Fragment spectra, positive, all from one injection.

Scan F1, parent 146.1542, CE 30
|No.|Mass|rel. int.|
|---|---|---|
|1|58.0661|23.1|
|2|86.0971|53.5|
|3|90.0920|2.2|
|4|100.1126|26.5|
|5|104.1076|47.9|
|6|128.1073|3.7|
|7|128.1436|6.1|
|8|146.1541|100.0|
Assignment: Ion C8H20NO+, likely [M+H]+ of C8H19NO; structure open. Likely class: Organonitrogen compounds. Eluted at 86 s.
Peak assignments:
- m/z 146.1541 precursor
- m/z 128.1436 C8H18N+ (loss of H2O)
- m/z 104.1076 C5H14NO+ (loss of C3H6)
- m/z 100.1126 C6H14N+ (loss of C2H6O)
- m/z 90.0920 C4H12NO+ (loss of C4H8)
- m/z 86.0971 C5H12N+ (loss of C3H8O)
- m/z 58.0661 C3H8N+ (loss of C5H12O)
Structure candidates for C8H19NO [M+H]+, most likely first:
- N-ethyl-N-propylpropan-1-amine oxide, CCC[N+]([O-])(CC)CCC (0.31)
- CCCC[N+](C)([O-])CCC (in silico) (0.06)
- something else (0.63)

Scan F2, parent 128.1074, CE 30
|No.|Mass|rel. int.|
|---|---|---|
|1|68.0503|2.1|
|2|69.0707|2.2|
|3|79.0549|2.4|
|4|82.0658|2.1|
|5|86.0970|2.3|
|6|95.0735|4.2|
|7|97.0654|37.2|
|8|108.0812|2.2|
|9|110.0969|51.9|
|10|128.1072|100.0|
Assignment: Ion C7H14NO+, likely [M+H]+ of C7H13NO; structure open. Eluted at 89 s.
Peak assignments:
- m/z 128.1072 precursor
- m/z 110.0969 C7H12N+ (loss of H2O)
- m/z 97.0654 C6H9O+ (loss of CH5N)
- m/z 86.0970 C5H12N+ (loss of C2H2O)
- m/z 82.0658 C5H8N+ (loss of C2H6O)
- m/z 79.0549 C6H7+ (loss of CH7NO)
- m/z 69.0707 C5H9+ (loss of C2H5NO)
- m/z 68.0503 C4H6N+ (loss of C3H8O)
Structure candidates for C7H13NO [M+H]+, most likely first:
- 5-methyliminohexan-2-one, CN=C(C)CCC(C)=O (0.21)
- something else (0.79)

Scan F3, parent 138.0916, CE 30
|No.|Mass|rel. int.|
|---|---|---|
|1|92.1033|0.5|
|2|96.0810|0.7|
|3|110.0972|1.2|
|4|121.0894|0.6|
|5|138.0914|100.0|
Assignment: The ion is C8H12NO+. Eluted at 93 s.
Peak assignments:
- m/z 138.0914 precursor
- m/z 121.0894 C8H11N+•
- m/z 110.0972 C7H12N+ (loss of CO)
- m/z 96.0810 C6H10N+ (loss of C2H2O)

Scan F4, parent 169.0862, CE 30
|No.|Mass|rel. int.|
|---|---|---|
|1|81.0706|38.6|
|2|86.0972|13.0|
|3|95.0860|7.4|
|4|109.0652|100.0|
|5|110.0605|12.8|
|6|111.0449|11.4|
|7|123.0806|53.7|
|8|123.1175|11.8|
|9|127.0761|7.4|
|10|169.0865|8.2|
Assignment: Best formula C9H12O3 as [M+H]+; not identified further. Eluted at 93 s.
Peak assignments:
- m/z 169.0865 precursor
- m/z 127.0761 C7H11O2+ (loss of C2H2O)
- m/z 123.0806 C8H11O+ (loss of CH2O2)
- m/z 111.0449 C6H7O2+ (loss of C3H6O)
- m/z 109.0652 C7H9O+ (loss of C2H4O2)
- m/z 95.0860 C7H11+ (loss of C2H2O3)
- m/z 81.0706 C6H9+ (loss of C3H4O3)

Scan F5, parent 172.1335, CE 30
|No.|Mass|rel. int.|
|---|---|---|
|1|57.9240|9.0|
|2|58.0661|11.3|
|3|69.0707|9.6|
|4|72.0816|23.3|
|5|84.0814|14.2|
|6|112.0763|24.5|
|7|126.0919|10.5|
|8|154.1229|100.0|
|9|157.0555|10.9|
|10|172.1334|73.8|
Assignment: Ion C9H18NO2+, likely [M+H]+ of C9H17NO2; structure open. Eluted at 93 s.
Peak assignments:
- m/z 172.1334 precursor
- m/z 154.1229 C9H16NO+ (loss of H2O)
- m/z 126.0919 C7H12NO+ (loss of C2H6O)
- m/z 112.0763 C6H10NO+ (loss of C3H8O)
- m/z 84.0814 C5H10N+ (loss of C4H8O2)
- m/z 72.0816 C4H10N+
- m/z 69.0707 C5H9+
- m/z 58.0661 C3H8N+

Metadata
Source: Homo sapiens
Instrument: Thermo Q Exactive Orbitrap
Extract: methanol
Strain: A375
Method: positive ion mode, C18 reversed phase
Material: melanoma cells
Sample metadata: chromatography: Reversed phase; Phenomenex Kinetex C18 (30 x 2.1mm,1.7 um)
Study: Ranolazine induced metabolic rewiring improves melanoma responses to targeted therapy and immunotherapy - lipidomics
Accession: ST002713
